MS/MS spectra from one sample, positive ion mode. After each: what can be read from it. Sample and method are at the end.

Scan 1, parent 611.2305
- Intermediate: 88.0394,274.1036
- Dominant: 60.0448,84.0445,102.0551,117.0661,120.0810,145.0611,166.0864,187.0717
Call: C25H35N6O12+; most likely C25H34N6O12 as [M+H]+. No structure assigned. Class: Polypeptides. Eluted at 126 s.
Fragment ions: 60.0448: C2H6NO+; 84.0445: C4H6NO+; 88.0394: C3H6NO2+; 102.0551: C4H8NO2+; 117.0661: C4H9N2O2+; 120.0810: C8H10N+; 145.0611: C5H9N2O3+; 166.0864: C9H12NO2+; 187.0717: C7H11N2O4+; 274.1036: C10H16N3O6+

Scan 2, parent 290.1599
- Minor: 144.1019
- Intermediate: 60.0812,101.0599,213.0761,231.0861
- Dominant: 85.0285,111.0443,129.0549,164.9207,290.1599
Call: Fragments are those of a acylcarnitine. Mass fits CAR 6:1;O2, C13H23NO6, as [M+H]+. Eluted at 37 s.
Fragment ions: 60.0812: C3H10N+; 85.0285: C4H5O2+; 101.0599: C5H9O2+ (C8H15NO4 lost); 111.0443: C6H7O2+ (C7H17NO4 lost); 129.0549: C6H9O3+ (C7H15NO3 lost); 144.1019: C7H14NO2+ (C6H10O4 lost); 213.0761: C10H13O5+ (C3H11NO lost); 231.0861: C10H15O6+ (C3H9N lost); 290.1599: C13H24NO6+ (precursor)

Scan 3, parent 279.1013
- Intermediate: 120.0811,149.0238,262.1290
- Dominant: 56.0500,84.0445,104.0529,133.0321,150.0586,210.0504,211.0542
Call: Level 3: C10H18N2O5S | [M+H]+ | gamma-Glutamylmethionine or isomer | CSCCC(NC(=O)CCC(N)C(=O)O)C(=O)O. Belongs to Carboxylic acids and derivatives. Eluted at 32 s.
Fragment ions: 56.0500: C3H6N+; 84.0445: C4H6NO+ (C6H13NO4S lost); 104.0529: C4H10NS+ (C6H9NO5 lost); 133.0321: C5H9O2S+ (C5H10N2O3 lost); 150.0586: C5H12NO2S+ (C5H7NO3 lost)

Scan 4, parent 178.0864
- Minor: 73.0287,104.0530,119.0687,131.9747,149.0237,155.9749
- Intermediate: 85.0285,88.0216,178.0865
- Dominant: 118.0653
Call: The ion is C10H12NO2+. Eluted at 56 s.
Fragment ions: 73.0287: C3H5O2+ (C7H7N lost); 85.0285: C4H5O2+ (C6H7N lost); 118.0653: C8H8N+ (C2H4O2 lost); 178.0865: C10H12NO2+ (precursor)

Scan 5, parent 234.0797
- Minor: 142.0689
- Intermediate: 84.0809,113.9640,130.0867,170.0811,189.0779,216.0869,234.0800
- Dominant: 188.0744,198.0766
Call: C9H16NO4S+; most likely C9H15NO4S as [M+H]+. No structure assigned. Class: Carboxylic acids and derivatives. Eluted at 37 s.
Fragment ions: 84.0809: C5H10N+ (C4H6O4S lost); 113.9640: C3NO2S+ (C6H16O2 lost); 130.0867: C6H12NO2+ (C3H4O2S lost); 142.0689: C7H12NS+ (C2H4O4 lost); 170.0811: C8H12NO3+ (CH4OS lost); 188.0744: C8H14NO2S+ (CH2O2 lost); 198.0766: C9H12NO4+ (H4S lost); 234.0800: C9H16NO4S+ (precursor)
Chance of each structure for C9H15NO4S [M+H]+: CC(C)CC1(C(=O)O)NC(C(=O)O)CS1 (in silico): 0.16; something else: 0.84

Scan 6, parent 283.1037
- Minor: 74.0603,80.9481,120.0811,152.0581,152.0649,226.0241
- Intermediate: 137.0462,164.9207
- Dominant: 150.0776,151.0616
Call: C11H15N4O5+; most likely C11H14N4O5 as [M+H]+. No structure assigned. Eluted at 30 s.
Fragment ions: 120.0811: C8H10N+ (C3H5N3O5 lost); 137.0462: C5H5N4O+ (C6H10O4 lost); 151.0616: C6H7N4O+ (C5H8O4 lost)
Chance of each structure for C11H14N4O5 [M+H]+: 1-Methylinosine, Cn1cnc2c(ncn2C2OC(CO)C(O)C2O)c1=O: 0.06; 6-O-methylinosine, COc1ncnc2c1ncn2C1OC(CO)C(O)C1O: 0.05; something else: 0.89

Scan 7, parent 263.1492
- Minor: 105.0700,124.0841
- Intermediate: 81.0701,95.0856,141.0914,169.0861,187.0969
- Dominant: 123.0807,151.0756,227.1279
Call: C12H23O6+; most likely C12H22O6 as [M+H]+. No structure assigned. Eluted at 149 s.
Fragment ions: 81.0701: C6H9+ (C6H14O6 lost); 95.0856: C7H11+ (C5H12O6 lost); 105.0700: C8H9+ (C4H14O6 lost); 123.0807: C8H11O+ (C4H12O5 lost); 141.0914: C8H13O2+ (C4H10O4 lost); 151.0756: C9H11O2+ (C3H12O4 lost); 169.0861: C9H13O3+ (C3H10O3 lost); 187.0969: C9H15O4+ (C3H8O2 lost); 227.1279: C12H19O4+ (2 H2O lost)

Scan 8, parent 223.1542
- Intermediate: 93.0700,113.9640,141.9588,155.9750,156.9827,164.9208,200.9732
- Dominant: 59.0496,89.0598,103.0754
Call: C10H23O5+; most likely C10H22O5 as [M+H]+. No structure assigned. Class: Organooxygen compounds. Eluted at 123 s.
Fragment ions: 59.0496: C3H7O+ (C7H16O4 lost); 89.0598: C4H9O2+ (C6H14O3 lost); 93.0700: C7H9+ (C3H14O5 lost); 103.0754: C5H11O2+ (C5H12O3 lost)
Chance of each structure for C10H22O5 [M+H]+: Tetraglyme, COCCOCCOCCOCCOC: 0.30; something else: 0.70

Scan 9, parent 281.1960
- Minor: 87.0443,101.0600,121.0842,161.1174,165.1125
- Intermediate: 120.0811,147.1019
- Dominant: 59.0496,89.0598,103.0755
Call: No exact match. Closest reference: 2,5,8,11,14-Pentaoxahexadecan-16-ol, COCCOCCOCCOCCOCCO ([M+H]+ 253.1646), shifted by +28.0313 (+C2H4). 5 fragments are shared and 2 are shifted. That gives C13H28O6 ([M+H]+). Treat the relationship as a lead only. Eluted at 154 s.
Fragment ions: 59.0496: C3H7O+; 87.0443: C4H7O2+ (C9H22O4 lost); 89.0598: C4H9O2+ (C9H20O4 lost); 103.0755: C5H11O2+ (C8H18O4 lost); 147.1019: C7H15O3+ (C6H14O3 lost); 161.1174: C8H17O3+ (C5H12O3 lost)

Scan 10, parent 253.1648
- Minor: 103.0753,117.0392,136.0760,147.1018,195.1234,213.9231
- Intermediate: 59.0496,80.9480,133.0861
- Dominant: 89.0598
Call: C11H25O6+; most likely C11H24O6 as [M+H]+. No structure assigned. Class: Organooxygen compounds. Eluted at 118 s.
Fragment ions: 59.0496: C3H7O+ (C8H18O5 lost); 89.0598: C4H9O2+ (C7H16O4 lost); 103.0753: C5H11O2+ (C6H14O4 lost); 133.0861: C6H13O3+ (C5H12O3 lost); 147.1018: C7H15O3+ (C4H10O3 lost); 195.1234: C8H19O5+ (C3H6O lost)
Chance of each structure for C11H24O6 [M+H]+: CC(CO)OCCOCCOCCOCCO (in silico): 0.11; something else: 0.89

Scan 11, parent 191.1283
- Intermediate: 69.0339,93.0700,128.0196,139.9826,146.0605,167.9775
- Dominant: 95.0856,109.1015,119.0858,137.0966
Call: C9H19O4+; most likely C9H18O4 as [M+H]+. No structure assigned. Eluted at 115 s.
Fragment ions: 69.0339: C4H5O+ (C5H14O3 lost); 93.0700: C7H9+ (C2H10O4 lost); 95.0856: C7H11+ (C2H8O4 lost); 109.1015: C8H13+ (CH6O4 lost); 119.0858: C9H11+ (H8O4 lost); 137.0966: C9H13O+ (3 H2O lost)

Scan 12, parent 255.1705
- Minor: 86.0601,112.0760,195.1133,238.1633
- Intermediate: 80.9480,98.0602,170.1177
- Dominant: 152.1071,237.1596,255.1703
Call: C13H23N2O3+; most likely C13H22N2O3 as [M+H]+. No structure assigned. Eluted at 89 s.
Fragment ions: 86.0601: C4H8NO+ (C9H15NO2 lost); 98.0602: C5H8NO+ (C8H15NO2 lost); 112.0760: C6H10NO+ (C7H13NO2 lost); 152.1071: C9H14NO+ (C4H9NO2 lost); 170.1177: C9H16NO2+ (C4H7NO lost); 195.1133: C10H15N2O2+ (C3H8O lost); 237.1596: C13H21N2O2+ (H2O lost); 255.1703: C13H23N2O3+ (precursor)

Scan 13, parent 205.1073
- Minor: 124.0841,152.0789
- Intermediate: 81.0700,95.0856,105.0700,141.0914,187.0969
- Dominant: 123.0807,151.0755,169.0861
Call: Level 3: related to the [M+H]+ ion of Hydroxysebacic acid, O=C(O)CCCCCCC(O)CC(=O)O, with -CH2 (-14.0157 Da). (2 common, 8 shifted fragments) Ion C9H17O5+, neutral C9H16O5. Treat the relationship as a lead only. Eluted at 108 s.
Fragment ions: 81.0700: C6H9+ (C3H8O5 lost); 95.0856: C7H11+ (C2H6O5 lost); 105.0700: C8H9+ (CH8O5 lost); 123.0807: C8H11O+ (CH6O4 lost); 141.0914: C8H13O2+ (CH2O2 + H2O lost); 151.0755: C9H11O2+ (3 H2O lost); 169.0861: C9H13O3+ (2 H2O lost); 187.0969: C9H15O4+ (H2O lost)

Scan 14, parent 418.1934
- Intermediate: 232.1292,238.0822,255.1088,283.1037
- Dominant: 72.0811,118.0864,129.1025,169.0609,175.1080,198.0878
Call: C16H28N5O8+; most likely C16H27N5O8 as [M+H]+. No structure assigned. Class: Polypeptides. Eluted at 27 s.
Fragment ions: 72.0811: C4H10N+; 118.0864: C5H12NO2+; 129.1025: C6H13N2O+; 169.0609: C7H9N2O3+; 175.1080: C7H15N2O3+; 198.0878: C8H12N3O3+; 232.1292: C9H18N3O4+ (C7H10N2O4 lost); 238.0822: C10H12N3O4+ (C6H16N2O4 lost); 283.1037: C11H15N4O5+ (C5H13NO3 lost)
Chance of each structure for C16H27N5O8 [M+H]+: CC(C)C(NC(=O)CNC(=O)CNC(=O)CNC(=O)C(N)CCC(=O)O)C(=O)O (in silico): 0.21; something else: 0.79

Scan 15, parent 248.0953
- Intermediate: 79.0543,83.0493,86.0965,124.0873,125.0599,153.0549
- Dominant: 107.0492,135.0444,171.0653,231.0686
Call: The ion is C10H18NO4S+. Eluted at 57 s.
Fragment ions: 79.0543: C6H7+ (C4H11NO4S lost); 83.0493: C5H7O+ (C5H11NO3S lost); 107.0492: C7H7O+ (C3H11NO3S lost); 125.0599: C7H9O2+ (C3H9NO2S lost); 135.0444: C8H7O2+ (C2H11NO2S lost); 153.0549: C8H9O3+ (C2H9NOS lost); 171.0653: C8H11O4+ (C2H7NS lost); 231.0686: C10H15O4S+ (NH3 lost)

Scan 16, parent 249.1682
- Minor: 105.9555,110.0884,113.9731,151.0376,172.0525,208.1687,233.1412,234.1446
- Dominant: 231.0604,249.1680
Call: Not annotated. Eluted at 111 s.

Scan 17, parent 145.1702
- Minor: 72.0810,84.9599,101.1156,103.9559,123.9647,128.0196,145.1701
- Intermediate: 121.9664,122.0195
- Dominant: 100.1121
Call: C8H21N2+; most likely C8H20N2 as [M+H]+. No structure assigned. Class: Organonitrogen compounds. Eluted at 5 s.
Fragment ions: 72.0810: C4H10N+ (C4H11N lost); 100.1121: C6H14N+ (C2H7N lost); 145.1701: C8H21N2+ (precursor)
Chance of each structure for C8H20N2 [M+H]+: N,N'-diethylbutane-1,4-diamine, CCNCCCCNCC: 0.17; something else: 0.83

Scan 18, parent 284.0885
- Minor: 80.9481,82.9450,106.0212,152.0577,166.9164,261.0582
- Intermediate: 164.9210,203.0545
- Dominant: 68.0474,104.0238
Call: Not annotated. Eluted at 43 s.

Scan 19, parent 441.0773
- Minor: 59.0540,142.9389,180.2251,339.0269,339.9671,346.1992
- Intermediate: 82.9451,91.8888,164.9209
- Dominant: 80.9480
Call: No annotation. Eluted at 44 s.

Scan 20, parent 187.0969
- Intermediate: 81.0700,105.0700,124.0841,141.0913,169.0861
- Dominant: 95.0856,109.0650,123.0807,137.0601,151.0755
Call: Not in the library, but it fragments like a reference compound (CC=CC(CC(=O)O)CC(=O)O) offset by +14.0157 = +CH2. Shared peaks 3, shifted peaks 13. That gives C9H14O4 ([M+H]+). Treat the relationship as a lead only. Eluted at 134 s.
Fragment ions: 81.0700: C6H9+ (C3H6O4 lost); 95.0856: C7H11+ (C2H4O4 lost); 105.0700: C8H9+ (CH6O4 lost); 109.0650: C7H9O+ (C2H6O3 lost); 123.0807: C8H11O+ (CH2O2 + H2O lost); 137.0601: C8H9O2+ (CH6O2 lost); 141.0913: C8H13O2+ (CH2O2 lost); 151.0755: C9H11O2+ (2 H2O lost); 169.0861: C9H13O3+ (H2O lost)

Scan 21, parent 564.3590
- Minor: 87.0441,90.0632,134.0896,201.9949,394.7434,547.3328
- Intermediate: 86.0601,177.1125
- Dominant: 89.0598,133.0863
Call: The ion is C24H54NO13+. Class: Organooxygen compounds. Eluted at 163 s.
Fragment ions: 87.0441: C4H7O2+; 89.0598: C4H9O2+; 133.0863: C6H13O3+; 177.1125: C8H17O4+; 547.3328: C24H51O13+ (NH3 lost)

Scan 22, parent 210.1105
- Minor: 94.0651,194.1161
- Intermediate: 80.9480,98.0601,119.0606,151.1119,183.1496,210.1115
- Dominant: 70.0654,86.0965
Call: The ion is C9H17NNaO3+. This ion alone may not settle the call. Eluted at 152 s.
Fragment ions: 70.0654: C4H8N+ (C5H9NaO3 lost); 86.0965: C5H12N+ (C4H5NaO3 lost); 94.0651: C6H8N+ (C3H9NaO3 lost); 98.0601: C5H8NO+ (C4H9NaO2 lost); 210.1115: C9H17NNaO3+ (precursor)

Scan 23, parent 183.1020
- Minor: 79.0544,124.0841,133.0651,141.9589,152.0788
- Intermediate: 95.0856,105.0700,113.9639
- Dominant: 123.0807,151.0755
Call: The ion is C10H15O3+. May be an in-source fragment. Eluted at 155 s.
Fragment ions: 79.0544: C6H7+ (C4H8O3 lost); 95.0856: C7H11+ (C3H4O3 lost); 105.0700: C8H9+ (C2H6O3 lost); 123.0807: C8H11O+ (C2H4O2 lost); 133.0651: C9H9O+ (CH6O2 lost); 151.0755: C9H11O2+ (CH4O lost)

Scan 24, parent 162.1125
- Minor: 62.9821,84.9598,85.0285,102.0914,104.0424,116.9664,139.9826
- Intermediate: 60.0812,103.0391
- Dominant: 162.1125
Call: Neutral formula C7H15NO3 ([M+H]+); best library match Carnitine, SMILES C[N+](C)(C)CC(O)CC(=O)[O-]. Eluted at 28 s.
Fragment ions: 60.0812: C3H10N+ protonated trimethylamine; 85.0285: C4H5O2+ acylcarnitine marker; 102.0914: C5H12NO+ (C2H4O2 lost); 103.0391: C4H7O3+ (C3H9N lost); 162.1125: C7H16NO3+ (precursor)

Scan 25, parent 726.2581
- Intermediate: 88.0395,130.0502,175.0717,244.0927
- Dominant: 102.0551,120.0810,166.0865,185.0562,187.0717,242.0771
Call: C29H40N7O15+; most likely C29H39N7O15 as [M+H]+. No structure assigned. Eluted at 130 s.
Fragment ions: 88.0395: C3H6NO2+; 102.0551: C4H8NO2+; 120.0810: C8H10N+; 130.0502: C5H8NO3+; 166.0865: C9H12NO2+; 175.0717: C6H11N2O4+; 185.0562: C7H9N2O4+; 187.0717: C7H11N2O4+; 242.0771: C9H12N3O5+; 244.0927: C9H14N3O5+

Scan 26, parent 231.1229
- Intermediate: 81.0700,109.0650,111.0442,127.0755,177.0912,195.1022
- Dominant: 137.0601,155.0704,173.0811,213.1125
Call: C11H19O5+; most likely C11H18O5 as [M+H]+. No structure assigned. Eluted at 131 s.
Fragment ions: 81.0700: C6H9+ (C5H10O5 lost); 109.0650: C7H9O+ (C4H10O4 lost); 111.0442: C6H7O2+ (C5H12O3 lost); 127.0755: C7H11O2+ (C4H8O3 lost); 137.0601: C8H9O2+ (C3H10O3 lost); 155.0704: C8H11O3+ (C3H8O2 lost); 173.0811: C8H13O4+ (C3H6O lost); 177.0912: C11H13O2+ (3 H2O lost); 195.1022: C11H15O3+ (2 H2O lost); 213.1125: C11H17O4+ (H2O lost)

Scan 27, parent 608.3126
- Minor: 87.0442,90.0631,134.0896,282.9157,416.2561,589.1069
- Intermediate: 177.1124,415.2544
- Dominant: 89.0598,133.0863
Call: C24H50NO16+; most likely C24H46O16 as [M+NH4]+. No structure assigned. Class: Organooxygen compounds. Eluted at 144 s.
Fragment ions: 87.0442: C4H7O2+; 89.0598: C4H9O2+; 133.0863: C6H13O3+; 177.1124: C8H17O4+; 415.2544: C18H39O10+ (C6H11NO6 lost)
Chance of each structure for C24H46O16 [M+NH4]+: O=C(O)C1OC(OCCOCCOCCOCCOCCOCCOCCOCCOCCO)C(O)C(O)C1O (in silico): 0.12; something else: 0.88

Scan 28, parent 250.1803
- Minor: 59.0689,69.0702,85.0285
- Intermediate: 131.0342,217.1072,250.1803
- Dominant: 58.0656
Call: C15H24NO2+; most likely C15H23NO2 as [M+H]+. No structure assigned. Eluted at 128 s.
Fragment ions: 58.0656: C3H8N+ (C12H16O2 lost); 85.0285: C4H5O2+ (C11H19N lost); 250.1803: C15H24NO2+ (precursor)
Chance of each structure for C15H23NO2 [M+H]+: N,O-Desmethyltramadol, CN(C)CC1CCCCC1(O)c1cccc(O)c1: 0.30; something else: 0.70

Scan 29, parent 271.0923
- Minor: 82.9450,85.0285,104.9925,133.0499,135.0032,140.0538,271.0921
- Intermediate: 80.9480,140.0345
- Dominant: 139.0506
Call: C11H15N2O6+; most likely C11H14N2O6 as [M+H]+. No structure assigned. Eluted at 26 s.
Fragment ions: 85.0285: C4H5O2+ (C7H10N2O4 lost); 133.0499: C5H9O4+ (C6H6N2O2 lost); 135.0032: C2H3N2O5+ (C9H12O lost); 139.0506: C6H7N2O2+ (C5H8O4 lost); 140.0345: C6H6NO3+ (C5H9NO3 lost); 271.0921: C11H15N2O6+ (precursor)
Chance of each structure for C11H14N2O6 [M+H]+: 1 Beta-ribofuranosylpyridin-4-one 3-carboxamide, NC(=O)c1cn(C2OC(CO)C(O)C2O)ccc1=O: 0.09; NC(=O)c1cccn(C2OC(CO)C(O)C2O)c1=O: 0.07; something else: 0.84

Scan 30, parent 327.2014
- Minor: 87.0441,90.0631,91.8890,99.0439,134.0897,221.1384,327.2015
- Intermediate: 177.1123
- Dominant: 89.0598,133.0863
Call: The ion is C14H31O8+. Class: Organooxygen compounds. Eluted at 133 s.
Fragment ions: 89.0598: C4H9O2+; 133.0863: C6H13O3+ (C8H18O5 lost); 177.1123: C8H17O4+ (C6H14O4 lost); 327.2015: C14H31O8+ (precursor)

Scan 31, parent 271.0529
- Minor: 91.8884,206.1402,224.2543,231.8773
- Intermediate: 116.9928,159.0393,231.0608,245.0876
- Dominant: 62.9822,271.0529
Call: No annotation. Eluted at 109 s.

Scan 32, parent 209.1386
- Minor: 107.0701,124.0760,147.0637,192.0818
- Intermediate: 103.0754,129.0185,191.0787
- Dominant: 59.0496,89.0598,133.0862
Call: C9H21O5+; most likely C9H20O5 as [M+H]+. No structure assigned. Eluted at 66 s.
Fragment ions: 59.0496: C3H7O+ (C6H14O4 lost); 89.0598: C4H9O2+ (C5H12O3 lost); 103.0754: C5H11O2+ (C4H10O3 lost); 107.0701: C4H11O3+ (C5H10O2 lost); 133.0862: C6H13O3+ (C3H8O2 lost)
Chance of each structure for C9H20O5 [M+H]+: 2-[2-[2-(2-hydroxyethoxy)ethoxy]ethoxy]propan-1-ol, CC(CO)OCCOCCOCCO (in silico): 0.16; COCCOCCOCCOCCO: 0.06; something else: 0.78

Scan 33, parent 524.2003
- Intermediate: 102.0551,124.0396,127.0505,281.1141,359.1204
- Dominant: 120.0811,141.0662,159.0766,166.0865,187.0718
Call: C22H30N5O10+; most likely C22H29N5O10 as [M+H]+. No structure assigned. Class: Polypeptides. Eluted at 123 s.
Fragment ions: 102.0551: C4H8NO2+; 120.0811: C8H10N+; 124.0396: C6H6NO2+; 127.0505: C5H7N2O2+; 141.0662: C6H9N2O2+; 159.0766: C6H11N2O3+; 166.0865: C9H12NO2+; 187.0718: C7H11N2O4+; 281.1141: C13H17N2O5+; 359.1204: C13H19N4O8+ (C9H11NO2 lost)

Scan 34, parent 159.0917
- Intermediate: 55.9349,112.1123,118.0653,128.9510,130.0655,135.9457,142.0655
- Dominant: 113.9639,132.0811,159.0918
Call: The ion is C10H11N2+. Eluted at 68 s.
Fragment ions: 118.0653: C8H8N+ (C2H3N lost); 130.0655: C9H8N+ (CH3N lost); 132.0811: C9H10N+ (HCN lost); 142.0655: C10H8N+ (NH3 lost); 159.0918: C10H11N2+ (precursor)

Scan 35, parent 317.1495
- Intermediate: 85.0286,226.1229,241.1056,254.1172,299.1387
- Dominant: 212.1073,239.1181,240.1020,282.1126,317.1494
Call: Tentative composition C17H21N2O4+. Eluted at 127 s.
Fragment ions: 85.0286: C4H5O2+; 212.1073: C14H14NO+ (C3H7NO3 lost); 226.1229: C15H16NO+ (C2H5NO3 lost); 239.1181: C15H15N2O+ (C2H6O3 lost); 240.1020: C15H14NO2+ (C2H7NO2 lost); 254.1172: C16H16NO2+ (CH5NO2 lost); 282.1126: C17H16NO3+ (H2O + NH3 lost); 299.1387: C17H19N2O3+ (H2O lost); 317.1494: C17H21N2O4+ (precursor)

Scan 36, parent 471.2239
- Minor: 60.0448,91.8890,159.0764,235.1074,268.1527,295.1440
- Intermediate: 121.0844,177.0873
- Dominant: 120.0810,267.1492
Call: C24H31N4O6+; most likely C24H30N4O6 as [M+H]+. No structure assigned. Class: Polypeptides. Eluted at 159 s.
Fragment ions: 60.0448: C2H6NO+; 120.0810: C8H10N+; 159.0764: C6H11N2O3+; 177.0873: C6H13N2O4+; 267.1492: C17H19N2O+; 295.1440: C18H19N2O2+ (C6H12N2O4 lost)
Chance of each structure for C24H30N4O6 [M+H]+: CC(NC(=O)C(CO)NC(=O)C(Cc1ccccc1)NC(=O)C(N)Cc1ccccc1)C(=O)O (in silico): 0.21; something else: 0.79

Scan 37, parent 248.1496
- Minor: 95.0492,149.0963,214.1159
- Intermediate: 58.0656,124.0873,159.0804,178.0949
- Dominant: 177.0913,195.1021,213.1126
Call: C11H22NO5+; most likely C11H18O5 as [M+NH4]+. No structure assigned. Eluted at 132 s.
Fragment ions: 95.0492: C6H7O+ (C5H15NO4 lost); 149.0963: C10H13O+ (CH9NO4 lost); 159.0804: C11H11O+ (H11NO4 lost); 177.0913: C11H13O2+ (H9NO3 lost); 195.1021: C11H15O3+ (2 H2O + NH3 lost); 213.1126: C11H17O4+ (H2O + NH3 lost)

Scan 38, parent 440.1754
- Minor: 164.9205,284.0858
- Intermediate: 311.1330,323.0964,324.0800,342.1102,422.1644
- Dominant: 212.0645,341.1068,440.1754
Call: C16H27N5NaO8+; most likely C16H27N5O8 as [M+Na]+. No structure assigned. Eluted at 27 s.
Fragment ions: 212.0645: C6H11N3NaO4+; 284.0858: C9H15N3NaO6+ (C7H12N2O2 lost); 311.1330: C11H20N4NaO5+ (C5H7NO3 lost); 323.0964: C11H16N4NaO6+ (C5H11NO2 lost); 324.0800: C11H15N3NaO7+ (C5H12N2O lost); 341.1068: C11H18N4NaO7+ (C5H9NO lost); 422.1644: C16H25N5NaO7+ (H2O lost); 440.1754: C16H27N5NaO8+ (precursor)
Chance of each structure for C16H27N5O8 [M+Na]+: CC(C)C(NC(=O)CNC(=O)C(CC(N)=O)NC(=O)CCC(N)C(=O)O)C(=O)O (in silico): 0.11; something else: 0.89

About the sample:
Sample origin: Homo sapiens
Acquired on: Q Exactive
Study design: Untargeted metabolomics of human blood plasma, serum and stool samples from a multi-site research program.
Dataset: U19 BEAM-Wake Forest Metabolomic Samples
